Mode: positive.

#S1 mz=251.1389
105.070	2	C8H9+
107.086	1	C8H11+
119.086	2	C9H11+
124.076	1	C7H10NO+
131.086	1	C10H11+
135.081	2	C9H11O+
136.076	1	C8H10NO+
138.055	2	C7H8NO2+
140.071	1	C7H10NO2+
150.092	1	C9H12NO+
151.087	1	C8H11N2O+
159.117	1	C12H15+
162.091	2	C10H12NO+
163.076	1	C10H11O2+
163.112	1	C11H15O+
178.087	2	C10H12NO2+
187.075	1	C12H11O2+
188.107	2	C12H14NO+
189.139	4	C12H17N2+
190.087	2	C11H12NO2+
190.123	1	C12H16NO+
191.083	2	C10H11N2O2+
191.106	1	C12H15O2+
205.098	3	C11H13N2O2+
205.136	3
206.082	2	C11H12NO3+
206.118	3	C12H16NO2+
207.113	2	C11H15N2O2+
215.119	2	C13H15N2O+
223.108	2	C11H15N2O3+
223.144	4	C12H19N2O2+
233.093	12
233.129	16	C13H17N2O2+
234.075	2
234.111	4
251.140	100	C13H19N2O3+ precursor
Interpretation: Composition C13H19N2O3+; not identified further. Eluted at 2.2 min.

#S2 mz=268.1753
86.061	3
87.045	100	C4H7O2+
89.060	41	C4H9O2+
103.076	8	C5H11O2+
131.070	44	C6H11O3+
133.086	18	C6H13O3+
165.112	5	C7H17O4+
175.097	19	C8H15O4+
177.112	11	C8H17O4+
204.102	4
208.097	4
219.123	14	C10H19O5+
222.113	7
222.148	3
232.133	3
236.149	3
237.134	3
239.149	4
250.106	10
250.145	7
250.181	4
251.150	12	C11H23O6+
Interpretation: Likely formula C11H22O6 ([M+NH4]+, ion C11H26NO6+). Eluted at 3.5 min.
Chance of each structure for C11H22O6 [M+NH4]+: methyl 3-[2-[2-(2-methoxyethoxy)ethoxy]ethoxy]propanoate, COCCOCCOCCOCCC(=O)OC: 0.12; not listed: 0.88

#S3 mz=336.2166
109.102	31	C8H13+
119.086	17	C9H11+
131.086	23	C10H11+
133.101	15	C10H13+
137.096	100	C9H13O+
145.101	13
157.101	47	C12H13+
159.117	18	C12H15+
161.096	20	C11H13O+
165.092	13	C10H13O2+
171.080	14	C12H11O+
171.116	11	C13H15+
173.133	58	C13H17+
175.112	17	C12H15O+
175.148	11	C13H19+
187.112	20	C13H15O+
199.112	16
201.127	54	C14H17O+
213.163	16	C16H21+
217.159	95	C15H21O+
227.107	15
227.143	13	C16H19O+
231.101	11
241.159	16	C17H21O+
245.117	28
245.154	99	C16H21O2+
255.174	37	C18H23O+
259.169	18	C17H23O2+
273.149	32	C17H21O3+
273.185	15	C18H25O2+
283.169	28	C19H23O2+
301.143	39
301.180	58	C19H25O3+
319.154	58
319.190	72	C19H27O4+
336.219	11	C19H30NO4+ precursor
Interpretation: Composition C19H30NO4+; not identified further. Eluted at 7.8 min.

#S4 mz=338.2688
81.071	2	C6H9+
88.076	3	C4H10NO+
96.081	2	C6H10N+
98.097	18	C6H12N+
100.112	2	C6H14N+
101.060	2	C5H9O2+
112.112	3	C7H14N+
114.092	3	C6H12NO+
116.107	6	C6H14NO+
119.086	2	C9H11+
138.128	2	C9H16N+
147.117	1
156.138	19	C9H18NO+
159.117	1
171.117	2	C13H15+
174.149	39	C9H20NO2+
229.158	1
243.138	1
257.154	4
261.149	1
275.164	4
285.149	2
285.184	1
303.159	7
303.195	2
320.258	16	C20H34NO2+
321.133	1
321.169	9
338.269	100	C20H36NO3+ precursor
Interpretation: Likely formula C20H35NO3 ([M+H]+, ion C20H36NO3+). Eluted at 7.9 min.

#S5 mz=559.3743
81.070	4	C6H9+
91.054	3	C7H7+
93.070	4	C7H9+
95.050	4	C6H7O+
95.086	4	C7H11+
97.065	3	C6H9O+
105.071	3	C8H9+
107.086	4	C8H11+
109.065	3	C7H9O+
109.102	3	C8H13+
111.081	2	C7H11O+
117.132	2
119.086	3	C9H11+
121.101	3	C9H13+
123.082	3	C8H11O+
125.060	4	C7H9O2+
131.086	3	C10H11+
133.101	3	C10H13+
135.082	2
142.077	2
145.101	5
149.096	4	C10H13O+
161.096	2	C11H13O+
171.117	3	C13H15+
173.096	4	C12H13O+
177.092	3	C11H13O2+
183.200	2
185.133	3	C14H17+
203.108	2	C13H15O2+
229.126	2
451.062	2
497.256	3
541.240	5
541.365	31	C32H49N2O5+
559.374	100	C32H51N2O6+ precursor
Interpretation: Best ion formula, uncertain: C32H51N2O6+. Eluted at 8.0 min.

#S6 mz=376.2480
83.050	7	C5H7O+
93.070	9	C7H9+
95.086	6	C7H11+
105.070	9	C8H9+
107.086	8	C8H11+
109.102	16	C8H13+
111.117	11	C8H15+
119.086	8	C9H11+
123.081	6	C8H11O+
135.081	9	C9H11O+
147.117	7	C11H15+
157.101	10	C12H13+
159.081	17	C11H11O+
169.101	6	C13H13+
173.096	6	C12H13O+
199.113	7	C14H15O+
203.071	11	C12H11O3+
221.986	10
223.985	8
269.190	14	C19H25O+
271.171	6	C18H23O2+
295.170	16	C20H23O2+
299.164	7
301.900	9
302.903	32
313.145	8
313.179	36
323.165	6
331.190	100	C20H27O4+
341.139	7
341.175	28
341.212	9	C22H29O3+
358.170	8
358.209	13
359.148	8
359.185	41
Interpretation: Composition C22H34NO4+; not identified further. Eluted at 9.0 min.

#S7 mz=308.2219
81.071	7	C6H9+
85.065	47	C5H9O+
95.086	6	C7H11+
105.070	10	C8H9+
107.086	10	C8H11+
119.086	42	C9H11+
121.102	7	C9H13+
127.076	5	C7H11O2+
131.085	11	C10H11+
133.101	71	C10H13+
145.101	12
147.117	8	C11H15+
157.101	11	C12H13+
159.081	6	C11H11O+
159.117	11	C12H15+
171.117	16
173.132	90	C13H17+
177.127	5	C12H17O+
185.132	6
187.148	13	C14H19+
189.128	7	C13H17O+
191.143	15	C13H19O+
199.111	6
203.143	6	C14H19O+
211.148	9	C16H19+
213.164	47	C16H21+
215.143	44	C15H19O+
217.123	9
231.174	36	C16H23O+
233.154	49	C15H21O2+
255.174	22	C18H23O+
273.185	100	C18H25O2+
290.182	8
291.160	6
291.195	38
308.223	13	C18H30NO3+ precursor
Interpretation: Likely formula C18H26O3 ([M+NH4]+, ion C18H30NO3+). Eluted at 9.3 min.

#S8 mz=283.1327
81.070	25	C6H9+
95.086	44	C7H11+
97.065	18	C6H9O+
105.070	14	C8H9+
107.086	26	C8H11+
109.102	30	C8H13+
119.086	33	C9H11+
121.101	26	C9H13+
123.081	22	C8H11O+
125.096	14	C8H13O+
133.101	22	C10H13+
143.086	16	C11H11+
145.101	51
149.096	14	C10H13O+
149.133	14
151.148	21
159.117	23	C12H15+
169.101	18	C13H13+
171.117	14	C13H15+
181.101	15	C14H13+
187.112	54	C13H15O+
199.112	15	C14H15O+
208.088	20	C15H12O+•
209.117	26
222.103	28
223.111	16
223.149	20
237.128	100	C17H17O+
237.164	16
241.159	20
255.175	31
265.123	35	C18H17O2+
265.156	25
265.181	18
265.216	52
283.133	24	C18H19O3+ precursor
Interpretation: Composition C18H19O3+; not identified further. Eluted at 9.7 min.

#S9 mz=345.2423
81.071	32	C6H9+
93.070	18	C7H9+
95.086	37	C7H11+
97.065	19	C6H9O+
105.070	25	C8H9+
107.086	33	C8H11+
109.065	17	C7H9O+
109.101	23	C8H13+
119.086	34	C9H11+
121.065	16	C8H9O+
121.101	22	C9H13+
133.101	23	C10H13+
143.086	17	C11H11+
145.101	26
157.101	75	C12H13+
159.117	26	C12H15+
161.096	17	C11H13O+
171.117	25	C13H15+
173.096	16	C12H13O+
173.132	20	C13H17+
175.112	100	C12H15O+
197.132	19	C15H17+
215.106	16
229.122	16	C15H17O2+
259.169	30	C17H23O2+
267.174	18	C19H23O+
285.184	25
299.164	20
299.200	40
309.184	21
309.298	26
313.179	23
327.158	21
327.195	70
327.232	16
345.242	28	C22H33O3+ precursor
Interpretation: Composition C22H33O3+; not identified further. Eluted at 9.8 min.

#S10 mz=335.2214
81.071	22	C6H9+
85.065	16
93.071	16	C7H9+
95.086	31	C7H11+
105.071	12	C8H9+
107.086	33	C8H11+
109.065	17
109.102	24	C8H13+
119.086	24	C9H11+
121.101	22	C9H13+
123.081	15
133.101	23	C10H13+
135.080	12	C9H11O+
135.117	12	C10H15+
145.101	17
147.117	17	C11H15+
157.101	15	C12H13+
159.118	22	C12H15+
161.096	13	C11H13O+
161.132	16	C12H17+
171.117	18	C13H15+
173.132	17	C13H17+
175.112	13	C12H15O+
185.133	12	C14H17+
187.148	12	C14H19+
201.128	13
215.143	17
243.138	16
271.170	14	C18H23O2+
271.203	17
275.201	12
289.216	12	C19H29O2+
299.201	21	C20H27O2+
317.175	23
317.212	49	C20H29O3+
335.221	100	C20H31O4+ precursor
Interpretation: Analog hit: 7-hydroxy-10-(hydroxymethyl)-4,8,11,15-tetramethylbicyclo[11.2.0]pentadeca-4,8,14-trien-6-one | CC1=CC(=O)C(O)C(C)=CC(CO)C(C)CC2C=C(C)C2CC1 | [M+H-H2O]+ | delta +34.0055 | +H2O2. That gives C20H31O4+. The link is tentative. Eluted at 9.8 min.

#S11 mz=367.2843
81.071	24	C6H9+
83.050	11	C5H7O+
83.086	26	C6H11+
85.102	100	C6H13+
91.055	13	C7H7+
93.070	18	C7H9+
95.086	37	C7H11+
105.070	22	C8H9+
107.086	37	C8H11+
109.102	33	C8H13+
119.086	40	C9H11+
121.101	26	C9H13+
123.081	13
123.117	17	C9H15+
125.096	12	C8H13O+
131.086	14	C10H11+
133.101	24	C10H13+
135.117	19	C10H15+
143.086	12	C11H11+
145.101	28
147.117	16	C11H15+
149.132	13	C11H17+
157.101	18	C12H13+
159.117	29	C12H15+
161.133	11	C12H17+
163.112	14
173.133	22	C13H17+
175.148	27	C13H19+
183.116	14
187.148	25
199.148	14	C15H19+
301.253	26
313.252	20
331.263	32
331.318	11
349.274	13
Interpretation: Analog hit: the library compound | CC1CCC2(CO)C(C(=O)O)=CCCC2C1(C)CCC(CO)CCO | [M+H-H2O]+ | delta +30.0470 | +C2H6. That gives C22H39O4+. The link is tentative. Eluted at 10.2 min.

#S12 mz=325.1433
95.050	6	C6H7O+
95.086	5	C7H11+
107.086	4	C8H11+
109.102	4
121.102	4
167.086	31	C13H11+
179.085	4	C14H11+
195.081	32	C14H11O+
205.064	4
209.117	3
223.075	81	C15H11O2+
233.060	19
251.070	100	C16H11O3+
265.122	8	C18H17O2+
279.102	12	C18H15O3+
Interpretation: Likely formula C20H20O4 ([M+H]+, ion C20H21O4+). Eluted at 10.2 min.

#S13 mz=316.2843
79.055	12	C6H7+
81.070	38	C6H9+
83.086	23	C6H11+
88.076	50
92.071	12
93.070	14	C7H9+
95.086	63	C7H11+
97.102	16	C7H13+
105.071	8	C8H9+
106.087	100
107.086	16	C8H11+
109.101	53	C8H13+
111.081	8	C7H11O+
111.117	16	C8H15+
113.060	10	C6H9O2+
119.086	11	C9H11+
121.102	19	C9H13+
123.117	40	C9H15+
133.101	15	C10H13+
135.117	18	C10H15+
137.133	13	C10H17+
139.111	8	C9H15O+
145.101	8
147.117	11	C11H15+
149.132	9	C11H17+
151.148	15	C11H19+
161.133	9	C12H17+
175.149	13
177.164	9
221.191	10	C15H25O+
245.227	22	C18H29+
249.183	10
255.232	22	C16H31O2+
263.238	27	C18H31O+
267.138	35
267.196	9
Interpretation: Composition C18H38NO3+; not identified further. Eluted at 10.4 min.

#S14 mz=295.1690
81.071	40	C6H9+
83.086	33	C6H11+
90.977	21
91.055	25	C7H7+
93.070	17	C7H9+
95.050	13	C6H7O+
95.086	53	C7H11+
97.102	19	C7H13+
105.034	39	C7H5O+
105.070	21	C8H9+
107.086	24	C8H11+
109.102	42	C8H13+
119.086	21	C9H11+
121.101	26	C9H13+
123.081	17	C8H11O+
123.117	26	C9H15+
133.065	11	C9H9O+
133.102	24	C10H13+
135.117	25	C10H15+
137.096	11	C9H13O+
137.133	11	C10H17+
147.117	29	C11H15+
149.133	19	C11H17+
151.148	11
161.060	14	C10H9O2+
161.133	18	C12H17+
163.148	11	C12H19+
175.076	16	C11H11O2+
175.149	18	C13H19+
221.134	11	C17H17+
235.150	24
245.226	16
249.164	18	C19H21+
277.160	42	C20H21O+
277.216	19
295.169	100	C20H23O2+ precursor
Interpretation: Composition C20H23O2+; not identified further. Eluted at 10.5 min.

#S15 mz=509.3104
81.071	15	C6H9+
83.050	8	C5H7O+
91.055	7	C7H7+
95.050	12	C6H7O+
95.086	17	C7H11+
107.086	9	C8H11+
109.065	7	C7H9O+
109.102	24	C8H13+
113.060	17	C6H9O2+
119.086	10	C9H11+
121.101	7	C9H13+
123.081	9	C8H11O+
133.065	7	C9H9O+
133.101	13	C10H13+
149.096	9	C10H13O+
153.092	9	C9H13O2+
157.102	6	C12H13+
159.117	9	C12H15+
189.129	8	C13H17O+
227.200	80	C14H27O2+
243.137	7
245.154	8	C16H21O2+
295.169	9
299.199	11
313.182	10
351.196	9
369.204	12
373.399	7
387.219	12
395.258	15	C26H35O3+
405.245	11
413.268	15
423.252	45
441.264	100	C27H37O5+
459.275	17	C27H39O6+
Interpretation: Likely formula C28H44O8 ([M+H]+, ion C28H45O8+). Eluted at 10.6 min.

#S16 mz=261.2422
85.102	31	C6H13+
89.060	100
107.071	65	C4H11O3+
Interpretation: Composition C15H33O3+; not identified further. Eluted at 10.7 min.

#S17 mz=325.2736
79.055	5	C6H7+
81.071	21	C6H9+
83.086	8	C6H11+
85.065	7	C5H9O+
93.070	9	C7H9+
95.086	28	C7H11+
97.065	7	C6H9O+
97.102	10	C7H13+
105.070	5	C8H9+
107.086	8	C8H11+
109.102	25	C8H13+
111.081	6	C7H11O+
119.086	6	C9H11+
121.101	17	C9H13+
123.081	5	C8H11O+
123.117	14	C9H15+
133.101	6	C10H13+
135.117	13	C10H15+
137.133	8	C10H17+
145.101	5
147.116	5	C11H15+
149.132	10	C11H17+
151.148	6	C11H19+
163.148	6	C12H19+
175.148	4	C13H19+
177.164	6	C13H21+
209.116	4
236.120	6
250.135	6
261.258	7
265.158	14
271.243	6
289.252	15	C20H33O+
307.206	5
307.263	100	C20H35O2+
325.274	7	C20H37O3+ precursor
Interpretation: Level 3: related to FA 20:2, with +O (+15.9949 Da). That gives C20H36O3 ([M+H]+). The formula is firmer than the structure. Eluted at 10.8 min.

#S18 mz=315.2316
81.071	5	C6H9+
85.065	8	C5H9O+
91.055	4	C7H7+
95.086	11	C7H11+
105.070	5	C8H9+
107.086	42	C8H11+
109.102	6	C8H13+
121.101	6	C9H13+
133.102	5	C10H13+
145.101	5
159.117	5	C12H15+
161.096	3
163.112	3
171.117	5	C13H15+
175.112	4
185.133	9	C14H17+
189.127	9	C13H17O+
195.117	3
203.143	17	C14H19O+
209.133	4
223.147	4
225.163	5	C17H21+
227.143	8	C16H19O+
255.251	5
265.195	67	C20H25+
283.206	100	C20H27O+
315.231	90	C21H31O2+ precursor
Interpretation: Composition C21H31O2+; not identified further. Eluted at 10.8 min.

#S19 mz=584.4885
81.071	4	C6H9+
83.086	4	C6H11+
90.055	100	C3H8NO2+
95.086	4
97.102	4	C7H13+
109.102	4
121.101	5	C9H13+
135.117	4	C10H15+
149.133	4
266.248	4
312.253	19	C18H34NO3+
326.269	27	C19H36NO3+
330.264	4
344.279	6	C19H38NO4+
Interpretation: Best ion formula, uncertain: C34H66NO6+. Eluted at 11.3 min.

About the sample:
Source given for the study: environmental samples
Mass spectrometer: Q Exactive
Preparation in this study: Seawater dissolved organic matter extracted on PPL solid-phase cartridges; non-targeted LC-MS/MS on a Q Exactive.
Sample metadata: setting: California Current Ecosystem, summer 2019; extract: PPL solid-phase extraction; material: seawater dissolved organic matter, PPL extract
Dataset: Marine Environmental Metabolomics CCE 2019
